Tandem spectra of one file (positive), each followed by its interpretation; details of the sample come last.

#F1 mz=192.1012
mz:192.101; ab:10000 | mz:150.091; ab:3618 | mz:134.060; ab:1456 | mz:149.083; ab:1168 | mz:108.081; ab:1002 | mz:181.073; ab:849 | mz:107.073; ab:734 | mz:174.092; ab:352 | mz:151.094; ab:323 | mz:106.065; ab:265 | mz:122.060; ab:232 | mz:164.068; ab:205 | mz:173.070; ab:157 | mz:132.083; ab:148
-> The ion is C11H14NO2+. RT 144 s.
Assigned peaks: m/z 106.065 C7H8N+ (loss of C4H6O2); m/z 107.073 C7H9N+•; m/z 108.081 C7H10N+ (loss of C4H4O2); m/z 122.060 C7H8NO+ (loss of C4H6O); m/z 134.060 C8H8NO+ (loss of C3H6O); m/z 149.083 C9H11NO+•; m/z 150.091 C9H12NO+ (loss of C2H2O); m/z 174.092 C11H12NO+ (loss of H2O); m/z 192.101 C11H14NO2+ (precursor)

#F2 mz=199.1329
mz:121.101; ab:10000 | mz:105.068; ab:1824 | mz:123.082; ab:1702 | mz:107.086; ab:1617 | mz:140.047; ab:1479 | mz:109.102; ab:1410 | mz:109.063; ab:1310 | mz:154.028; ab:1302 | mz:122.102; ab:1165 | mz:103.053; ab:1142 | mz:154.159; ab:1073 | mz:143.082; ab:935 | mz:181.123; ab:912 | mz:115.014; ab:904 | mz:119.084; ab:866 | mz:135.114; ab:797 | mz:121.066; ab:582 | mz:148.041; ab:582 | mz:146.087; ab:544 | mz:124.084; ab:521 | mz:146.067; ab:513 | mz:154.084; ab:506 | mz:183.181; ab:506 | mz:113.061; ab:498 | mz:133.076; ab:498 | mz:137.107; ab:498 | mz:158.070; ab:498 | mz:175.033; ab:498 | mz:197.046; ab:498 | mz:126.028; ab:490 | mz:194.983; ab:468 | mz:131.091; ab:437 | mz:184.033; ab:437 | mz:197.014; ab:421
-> The ion is C11H19O3+. RT 153 s.
Assigned peaks: m/z 107.086 C8H11+ (loss of C3H8O3); m/z 109.102 C8H13+ (loss of C3H6O3); m/z 121.101 C9H13+ (loss of C2H6O3); m/z 181.123 C11H17O2+ (loss of H2O)

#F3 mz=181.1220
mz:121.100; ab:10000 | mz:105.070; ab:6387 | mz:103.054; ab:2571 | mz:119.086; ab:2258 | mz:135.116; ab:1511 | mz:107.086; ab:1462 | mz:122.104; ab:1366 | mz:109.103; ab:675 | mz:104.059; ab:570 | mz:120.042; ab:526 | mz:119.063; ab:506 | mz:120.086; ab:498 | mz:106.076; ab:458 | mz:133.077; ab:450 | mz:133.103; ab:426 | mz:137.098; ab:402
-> The ion is C11H17O2+. RT 155 s.
Assigned peaks: m/z 103.054 C8H7+ (loss of C3H10O2); m/z 105.070 C8H9+ (loss of C3H8O2); m/z 107.086 C8H11+ (loss of C3H6O2); m/z 119.086 C9H11+ (loss of C2H6O2); m/z 121.100 C9H13+ (loss of C2H4O2); m/z 135.116 C10H15+ (loss of CH2O2)

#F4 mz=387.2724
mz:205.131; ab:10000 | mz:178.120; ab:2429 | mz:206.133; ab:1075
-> The ion is C20H36N4NaO2+. RT 209 s.
Assigned peaks: m/z 178.120 C9H17NNaO+; m/z 205.131 C10H18N2NaO+

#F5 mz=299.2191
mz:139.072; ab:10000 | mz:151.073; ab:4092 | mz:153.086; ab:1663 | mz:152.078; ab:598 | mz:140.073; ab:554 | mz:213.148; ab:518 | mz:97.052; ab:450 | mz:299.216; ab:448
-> C13H27N6O2+; most likely C13H26N6O2 as [M+H]+. No structure assigned. RT 250 s.
Chance of each structure for C13H26N6O2 [M+H]+: 42% 2-N,4-N-bis(butoxymethyl)-1,3,5-triazine-2,4,6-triamine, CCCCOCNc1nc(N)nc(NCOCCCC)n1; 22% 2-N,2-N-bis(butoxymethyl)-1,3,5-triazine-2,4,6-triamine, CCCCOCN(COCCCC)c1nc(N)nc(N)n1; 36% none of these

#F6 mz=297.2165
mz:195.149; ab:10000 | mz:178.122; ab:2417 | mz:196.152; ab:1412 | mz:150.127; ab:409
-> C16H29N2O3+; most likely C16H28N2O3 as [M+H]+. No structure assigned. RT 267 s.
Assigned peaks: m/z 150.127 C10H16N+; m/z 178.122 C11H16NO+; m/z 195.149 C11H19N2O+

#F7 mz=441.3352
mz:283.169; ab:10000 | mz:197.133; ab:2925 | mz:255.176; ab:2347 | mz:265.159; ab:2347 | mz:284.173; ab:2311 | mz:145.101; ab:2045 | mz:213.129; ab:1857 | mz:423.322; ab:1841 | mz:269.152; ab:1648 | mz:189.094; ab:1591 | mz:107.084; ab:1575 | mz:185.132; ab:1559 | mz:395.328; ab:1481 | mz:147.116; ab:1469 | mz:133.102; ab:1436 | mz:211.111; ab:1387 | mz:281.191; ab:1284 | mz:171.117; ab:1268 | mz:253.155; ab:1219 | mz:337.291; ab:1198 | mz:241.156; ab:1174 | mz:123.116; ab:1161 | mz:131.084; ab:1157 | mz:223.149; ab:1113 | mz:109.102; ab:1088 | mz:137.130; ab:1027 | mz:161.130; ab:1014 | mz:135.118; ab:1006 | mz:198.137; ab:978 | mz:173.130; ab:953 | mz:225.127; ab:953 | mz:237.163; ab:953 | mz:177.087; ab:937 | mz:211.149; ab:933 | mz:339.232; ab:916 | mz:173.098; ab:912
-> The ion is C29H45O3+. RT 282 s.
Assigned peaks: m/z 109.102 C8H13+; m/z 145.101 C11H13+; m/z 147.116 C11H15+; m/z 171.117 C13H15+; m/z 185.132 C14H17+; m/z 197.133 C15H17+; m/z 211.111 C15H15O+; m/z 225.127 C16H17O+; m/z 237.163 C18H21+; m/z 269.152 C18H21O2+; m/z 281.191 C20H25O+; m/z 283.169 C19H23O2+; m/z 339.232 C23H31O2+; m/z 395.328 C28H43O+ (loss of CH2O2)

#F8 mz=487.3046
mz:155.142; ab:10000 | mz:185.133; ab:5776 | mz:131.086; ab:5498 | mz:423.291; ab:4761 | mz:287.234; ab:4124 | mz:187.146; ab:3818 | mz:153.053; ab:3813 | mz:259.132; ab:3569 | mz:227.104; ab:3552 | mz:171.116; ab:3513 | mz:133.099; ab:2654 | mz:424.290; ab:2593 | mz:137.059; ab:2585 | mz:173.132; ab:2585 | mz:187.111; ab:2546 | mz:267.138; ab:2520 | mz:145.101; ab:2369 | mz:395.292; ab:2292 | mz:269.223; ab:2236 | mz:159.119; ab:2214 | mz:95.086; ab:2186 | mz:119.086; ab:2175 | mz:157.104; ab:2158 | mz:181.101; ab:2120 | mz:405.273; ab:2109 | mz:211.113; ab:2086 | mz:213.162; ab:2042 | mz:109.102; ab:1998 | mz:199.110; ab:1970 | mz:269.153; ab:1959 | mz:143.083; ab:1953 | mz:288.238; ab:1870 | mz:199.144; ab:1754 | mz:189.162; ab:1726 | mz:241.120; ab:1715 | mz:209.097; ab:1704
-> The ion is C29H43O6+. RT 285 s.
Assigned peaks: m/z 95.086 C7H11+; m/z 109.102 C8H13+; m/z 131.086 C10H11+; m/z 137.059 C8H9O2+; m/z 145.101 C11H13+; m/z 155.142 C10H19O+; m/z 171.116 C13H15+; m/z 173.132 C13H17+; m/z 181.101 C14H13+; m/z 185.133 C14H17+; m/z 187.111 C13H15O+; m/z 209.097 C15H13O+; m/z 211.113 C15H15O+; m/z 259.132 C16H19O3+; m/z 267.138 C18H19O2+; m/z 269.153 C18H21O2+; m/z 423.291 C28H39O3+ (loss of CH2O2 + H2O)

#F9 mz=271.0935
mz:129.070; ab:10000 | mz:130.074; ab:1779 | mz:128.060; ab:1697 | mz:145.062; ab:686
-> C14H16NaO4+; most likely C14H16O4 as [M+Na]+. No structure assigned. RT 292 s.
Chance of each structure for C14H16O4 [M+Na]+: 12% [(E)-2-acetyloxy-4-phenylbut-3-enyl] acetate, CC(=O)OCC(C=Cc1ccccc1)OC(C)=O; 4% (1-acetyloxy-1-phenylbut-3-en-2-yl) acetate, C=CC(OC(C)=O)C(OC(C)=O)c1ccccc1; 84% none of these
Assigned peaks: m/z 129.070 C10H9+; m/z 145.062 C8H10NaO+

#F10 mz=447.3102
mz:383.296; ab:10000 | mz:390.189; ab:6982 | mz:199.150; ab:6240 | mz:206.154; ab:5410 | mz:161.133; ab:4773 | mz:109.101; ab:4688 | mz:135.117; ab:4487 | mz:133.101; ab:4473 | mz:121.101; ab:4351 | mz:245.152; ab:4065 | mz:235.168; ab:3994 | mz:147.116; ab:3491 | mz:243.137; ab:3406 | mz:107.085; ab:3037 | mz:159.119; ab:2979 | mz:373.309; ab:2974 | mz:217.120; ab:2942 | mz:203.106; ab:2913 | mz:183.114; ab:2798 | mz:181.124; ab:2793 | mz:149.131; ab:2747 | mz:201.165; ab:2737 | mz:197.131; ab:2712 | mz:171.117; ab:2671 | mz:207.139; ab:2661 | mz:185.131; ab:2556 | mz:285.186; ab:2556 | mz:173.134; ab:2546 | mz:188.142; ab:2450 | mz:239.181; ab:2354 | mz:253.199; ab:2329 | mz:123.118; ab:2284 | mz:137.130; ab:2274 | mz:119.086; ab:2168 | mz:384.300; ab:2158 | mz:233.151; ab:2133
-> The ion is C27H43O5+. RT 309 s.
Assigned peaks: m/z 107.085 C8H11+; m/z 109.101 C8H13+; m/z 119.086 C9H11+; m/z 121.101 C9H13+; m/z 123.118 C9H15+; m/z 133.101 C10H13+; m/z 135.117 C10H15+; m/z 147.116 C11H15+; m/z 161.133 C12H17+; m/z 171.117 C13H15+; m/z 197.131 C15H17+; m/z 203.106 C13H15O2+; m/z 235.168 C15H23O2+; m/z 243.137 C16H19O2+; m/z 285.186 C19H25O2+; m/z 373.309 C25H41O2+ (loss of C2H2O3); m/z 383.296 C26H39O2+ (loss of CH2O2 + H2O)

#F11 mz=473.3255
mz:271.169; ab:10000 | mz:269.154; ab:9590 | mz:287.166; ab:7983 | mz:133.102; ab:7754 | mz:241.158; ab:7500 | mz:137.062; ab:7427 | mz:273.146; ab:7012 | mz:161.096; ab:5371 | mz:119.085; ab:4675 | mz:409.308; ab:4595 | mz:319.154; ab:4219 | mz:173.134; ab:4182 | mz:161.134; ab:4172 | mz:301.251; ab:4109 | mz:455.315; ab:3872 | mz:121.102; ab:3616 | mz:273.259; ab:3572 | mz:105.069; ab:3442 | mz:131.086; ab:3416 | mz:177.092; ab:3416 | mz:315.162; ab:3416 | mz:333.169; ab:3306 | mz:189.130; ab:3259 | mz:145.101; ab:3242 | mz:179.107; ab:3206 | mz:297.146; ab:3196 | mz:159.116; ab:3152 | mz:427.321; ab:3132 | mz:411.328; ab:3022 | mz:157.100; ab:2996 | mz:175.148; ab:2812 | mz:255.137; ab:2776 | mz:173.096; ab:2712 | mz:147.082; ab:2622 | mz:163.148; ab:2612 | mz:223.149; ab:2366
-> The ion is C29H45O5+. RT 327 s.
Assigned peaks: m/z 105.069 C8H9+; m/z 119.085 C9H11+; m/z 131.086 C10H11+; m/z 145.101 C11H13+; m/z 157.100 C12H13+; m/z 159.116 C12H15+; m/z 161.096 C11H13O+; m/z 163.148 C12H19+; m/z 173.096 C12H13O+; m/z 175.148 C13H19+; m/z 177.092 C11H13O2+; m/z 179.107 C11H15O2+; m/z 223.149 C17H19+; m/z 241.158 C17H21O+; m/z 255.137 C17H19O2+; m/z 269.154 C18H21O2+; m/z 271.169 C18H23O2+; m/z 301.251 C21H33O+; m/z 319.154 C18H23O5+; m/z 333.169 C19H25O5+; m/z 409.308 C28H41O2+ (loss of CH2O2 + H2O); m/z 427.321 C28H43O3+ (loss of CH2O2); m/z 455.315 C29H43O4+ (loss of H2O)

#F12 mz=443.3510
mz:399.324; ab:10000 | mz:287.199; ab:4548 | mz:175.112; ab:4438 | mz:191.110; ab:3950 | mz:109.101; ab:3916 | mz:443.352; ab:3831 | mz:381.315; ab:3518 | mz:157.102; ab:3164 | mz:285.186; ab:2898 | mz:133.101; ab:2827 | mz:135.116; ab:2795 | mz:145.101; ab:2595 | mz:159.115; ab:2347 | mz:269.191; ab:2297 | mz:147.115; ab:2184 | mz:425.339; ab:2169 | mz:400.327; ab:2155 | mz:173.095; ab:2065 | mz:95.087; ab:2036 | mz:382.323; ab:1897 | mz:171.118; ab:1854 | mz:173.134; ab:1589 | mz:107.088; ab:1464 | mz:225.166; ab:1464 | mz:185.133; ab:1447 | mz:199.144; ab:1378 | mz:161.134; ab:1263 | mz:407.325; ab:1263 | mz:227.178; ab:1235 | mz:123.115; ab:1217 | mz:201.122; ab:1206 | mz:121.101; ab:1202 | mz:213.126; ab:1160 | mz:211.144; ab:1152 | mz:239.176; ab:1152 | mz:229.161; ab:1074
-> The ion is C29H47O3+. RT 340 s.
Assigned peaks: m/z 109.101 C8H13+; m/z 121.101 C9H13+; m/z 133.101 C10H13+; m/z 135.116 C10H15+; m/z 145.101 C11H13+; m/z 171.118 C13H15+; m/z 173.095 C12H13O+; m/z 175.112 C12H15O+; m/z 185.133 C14H17+; m/z 213.126 C15H17O+; m/z 227.178 C17H23+; m/z 269.191 C19H25O+; m/z 381.315 C27H41O+ (loss of C2H6O2); m/z 382.323 C27H42O+•; m/z 399.324 C27H43O2+ (loss of C2H4O); m/z 425.339 C29H45O2+ (loss of H2O); m/z 443.352 C29H47O3+ (precursor)

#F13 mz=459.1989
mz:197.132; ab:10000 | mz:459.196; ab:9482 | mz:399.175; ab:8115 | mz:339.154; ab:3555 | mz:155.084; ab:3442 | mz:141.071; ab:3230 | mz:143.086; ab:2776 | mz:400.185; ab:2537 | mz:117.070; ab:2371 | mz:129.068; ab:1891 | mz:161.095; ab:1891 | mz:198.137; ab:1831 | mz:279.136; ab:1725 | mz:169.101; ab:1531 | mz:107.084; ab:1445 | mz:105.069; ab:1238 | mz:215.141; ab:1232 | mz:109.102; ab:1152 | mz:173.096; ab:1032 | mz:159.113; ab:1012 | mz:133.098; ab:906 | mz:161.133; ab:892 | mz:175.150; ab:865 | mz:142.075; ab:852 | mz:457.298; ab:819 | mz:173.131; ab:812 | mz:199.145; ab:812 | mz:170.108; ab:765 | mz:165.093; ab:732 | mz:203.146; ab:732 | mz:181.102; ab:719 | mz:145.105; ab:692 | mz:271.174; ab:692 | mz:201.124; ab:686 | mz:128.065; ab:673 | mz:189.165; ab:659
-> C23H32NaO8+; most likely C23H32O8 as [M+Na]+. No structure assigned. RT 343 s.
Assigned peaks: m/z 109.102 C8H13+; m/z 117.070 C9H9+; m/z 141.071 C11H9+; m/z 143.086 C11H11+; m/z 161.095 C11H13O+; m/z 161.133 C12H17+; m/z 169.101 C13H13+; m/z 173.096 C12H13O+; m/z 173.131 C13H17+; m/z 181.102 C14H13+; m/z 197.132 C15H17+; m/z 201.124 C12H18NaO+; m/z 215.141 C13H20NaO+; m/z 279.136 C17H20NaO2+; m/z 399.175 C21H28NaO6+ (loss of C2H4O2); m/z 400.185 C21H29NaO6+•; m/z 459.196 C23H32NaO8+ (precursor)

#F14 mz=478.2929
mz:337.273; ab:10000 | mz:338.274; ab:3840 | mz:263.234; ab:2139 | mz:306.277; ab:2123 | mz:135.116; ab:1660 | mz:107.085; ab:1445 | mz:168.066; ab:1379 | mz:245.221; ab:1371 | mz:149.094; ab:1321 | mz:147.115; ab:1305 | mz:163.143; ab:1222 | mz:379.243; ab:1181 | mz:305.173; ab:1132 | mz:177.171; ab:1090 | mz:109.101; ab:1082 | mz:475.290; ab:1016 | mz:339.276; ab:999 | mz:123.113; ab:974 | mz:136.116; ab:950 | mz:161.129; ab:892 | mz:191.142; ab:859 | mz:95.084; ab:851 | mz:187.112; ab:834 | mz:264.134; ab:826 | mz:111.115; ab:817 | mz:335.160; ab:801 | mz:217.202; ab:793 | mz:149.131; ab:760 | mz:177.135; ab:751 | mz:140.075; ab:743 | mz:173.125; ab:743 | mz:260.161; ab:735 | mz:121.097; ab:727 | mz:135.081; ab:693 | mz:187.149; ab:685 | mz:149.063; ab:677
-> Level 3: LPE 18:2 | C23H44NO7P | [M+H]+. RT 343 s.
Assigned peaks: m/z 107.085 C8H11+; m/z 109.101 C8H13+; m/z 135.081 C9H11O+; m/z 135.116 C10H15+; m/z 168.066 C8H10NO3+; m/z 187.112 C13H15O+; m/z 187.149 C14H19+; m/z 335.160 C15H28O6P+; m/z 337.273 C21H37O3+

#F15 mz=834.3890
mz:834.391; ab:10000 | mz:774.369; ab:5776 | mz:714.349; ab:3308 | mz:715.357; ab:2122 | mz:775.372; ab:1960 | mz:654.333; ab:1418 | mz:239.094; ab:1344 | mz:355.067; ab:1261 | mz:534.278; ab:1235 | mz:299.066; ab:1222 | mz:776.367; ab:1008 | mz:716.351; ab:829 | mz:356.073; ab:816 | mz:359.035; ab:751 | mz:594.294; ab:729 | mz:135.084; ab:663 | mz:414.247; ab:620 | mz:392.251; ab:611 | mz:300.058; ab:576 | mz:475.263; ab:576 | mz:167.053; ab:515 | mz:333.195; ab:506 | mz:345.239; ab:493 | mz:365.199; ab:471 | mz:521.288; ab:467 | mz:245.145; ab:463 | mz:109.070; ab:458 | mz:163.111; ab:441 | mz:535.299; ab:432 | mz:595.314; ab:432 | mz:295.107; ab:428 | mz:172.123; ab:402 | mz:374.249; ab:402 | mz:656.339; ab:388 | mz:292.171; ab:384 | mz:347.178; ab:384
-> Not annotated. RT 348 s.

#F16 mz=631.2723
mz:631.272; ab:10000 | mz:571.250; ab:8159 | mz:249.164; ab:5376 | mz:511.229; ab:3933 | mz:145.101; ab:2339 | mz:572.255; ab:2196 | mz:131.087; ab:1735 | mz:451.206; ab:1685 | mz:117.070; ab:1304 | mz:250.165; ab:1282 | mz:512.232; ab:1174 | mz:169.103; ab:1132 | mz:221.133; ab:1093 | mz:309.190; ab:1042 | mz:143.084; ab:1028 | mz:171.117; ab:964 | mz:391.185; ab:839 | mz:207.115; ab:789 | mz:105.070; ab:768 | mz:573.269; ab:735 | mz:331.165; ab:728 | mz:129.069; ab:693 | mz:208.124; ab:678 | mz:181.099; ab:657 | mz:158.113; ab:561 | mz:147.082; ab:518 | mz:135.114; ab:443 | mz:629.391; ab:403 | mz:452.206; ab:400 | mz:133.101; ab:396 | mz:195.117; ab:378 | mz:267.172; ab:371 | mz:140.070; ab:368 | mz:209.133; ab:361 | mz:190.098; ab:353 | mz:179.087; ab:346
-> C31H44NaO12+; most likely C31H44O12 as [M+Na]+. No structure assigned. RT 360 s.
Assigned peaks: m/z 105.070 C8H9+; m/z 117.070 C9H9+; m/z 129.069 C10H9+; m/z 133.101 C10H13+; m/z 145.101 C11H13+; m/z 171.117 C13H15+; m/z 195.117 C15H15+; m/z 209.133 C16H17+; m/z 249.164 C19H21+; m/z 267.172 C17H24NaO+; m/z 309.190 C14H29O7+; m/z 331.165 C21H24NaO2+; m/z 511.229 C27H36NaO8+; m/z 571.250 C29H40NaO10+ (loss of C2H4O2); m/z 631.272 C31H44NaO12+ (precursor)

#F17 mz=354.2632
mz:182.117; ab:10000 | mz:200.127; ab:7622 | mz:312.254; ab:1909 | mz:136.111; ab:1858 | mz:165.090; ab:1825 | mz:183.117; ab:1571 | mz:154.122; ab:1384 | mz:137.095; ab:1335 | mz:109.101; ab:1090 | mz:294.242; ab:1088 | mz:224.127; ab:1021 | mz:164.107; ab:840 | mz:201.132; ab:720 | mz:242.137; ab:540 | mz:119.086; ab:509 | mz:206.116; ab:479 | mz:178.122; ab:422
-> The ion is C20H36NO4+. RT 367 s.
Assigned peaks: m/z 109.101 C8H13+; m/z 119.086 C9H11+; m/z 136.111 C9H14N+; m/z 137.095 C9H13O+; m/z 154.122 C9H16NO+; m/z 164.107 C10H14NO+; m/z 165.090 C10H13O2+; m/z 178.122 C11H16NO+; m/z 182.117 C10H16NO2+; m/z 183.117 C14H15+; m/z 200.127 C10H18NO3+; m/z 224.127 C12H18NO3+; m/z 294.242 C18H32NO2+ (loss of C2H4O2); m/z 312.254 C18H34NO3+ (loss of C2H2O)

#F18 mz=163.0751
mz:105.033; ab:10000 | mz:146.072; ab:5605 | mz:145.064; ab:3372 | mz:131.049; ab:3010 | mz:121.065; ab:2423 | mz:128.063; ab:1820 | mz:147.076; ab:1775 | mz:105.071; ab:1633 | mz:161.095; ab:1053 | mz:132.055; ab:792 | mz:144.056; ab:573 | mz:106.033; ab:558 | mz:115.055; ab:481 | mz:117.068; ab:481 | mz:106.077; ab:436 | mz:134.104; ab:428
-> The ion is C10H11O2+. RT 373 s.
Assigned peaks: m/z 105.033 C7H5O+ (loss of C3H6O); m/z 121.065 C8H9O+ (loss of C2H2O); m/z 128.063 C10H8+•; m/z 131.049 C9H7O+ (loss of CH4O); m/z 145.064 C10H9O+ (loss of H2O); m/z 146.072 C10H10O+•

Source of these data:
Organism or sample type: Atta texana
Acquired on: maXis
Sample metadata: setting: fungus garden layer D; extract: dichloromethane-methanol (2:1); material: fungus garden; method: C18 reversed phase LC, maXis Q-TOF, ESI positive
Title: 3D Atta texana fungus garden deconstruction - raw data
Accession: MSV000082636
